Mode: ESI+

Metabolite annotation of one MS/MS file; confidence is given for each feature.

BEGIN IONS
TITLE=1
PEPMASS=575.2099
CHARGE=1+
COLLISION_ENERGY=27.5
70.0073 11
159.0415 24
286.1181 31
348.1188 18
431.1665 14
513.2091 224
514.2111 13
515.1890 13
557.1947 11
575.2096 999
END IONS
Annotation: C27H36NaO12+; most likely C27H36O12 as [M+Na]+. No structure assigned.
Fragment ions: m/z 575.2096 C27H36NaO12+ precursor; m/z 515.1890 C25H32NaO10+ (C2H4O2 lost); m/z 513.2091 C26H34NaO9+ (CH2O3 lost); m/z 286.1181 C15H19NaO4+•; m/z 159.0415 C8H8NaO2+

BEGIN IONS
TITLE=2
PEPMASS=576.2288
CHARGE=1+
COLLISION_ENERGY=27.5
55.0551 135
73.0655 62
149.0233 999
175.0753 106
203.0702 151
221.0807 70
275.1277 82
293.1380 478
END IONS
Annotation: C25H38NO14+; most likely C25H34O14 as [M+NH4]+. No structure assigned.
Fragment ions: m/z 293.1380 C16H21O5+; m/z 275.1277 C16H19O4+; m/z 221.0807 C12H13O4+; m/z 203.0702 C12H11O3+; m/z 175.0753 C11H11O2+; m/z 149.0233 C8H5O3+; m/z 73.0655 C4H9O+; m/z 55.0551 C4H7+

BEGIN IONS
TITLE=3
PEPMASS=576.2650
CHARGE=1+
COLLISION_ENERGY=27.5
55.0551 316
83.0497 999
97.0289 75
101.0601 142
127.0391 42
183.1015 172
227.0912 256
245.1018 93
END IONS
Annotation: C26H42NO13+; most likely C26H38O13 as [M+NH4]+. No structure assigned.
Fragment ions: m/z 245.1018 C11H17O6+; m/z 227.0912 C11H15O5+; m/z 183.1015 C10H15O3+; m/z 127.0391 C6H7O3+; m/z 101.0601 C5H9O2+; m/z 97.0289 C5H5O2+; m/z 83.0497 C5H7O+; m/z 55.0551 C4H7+
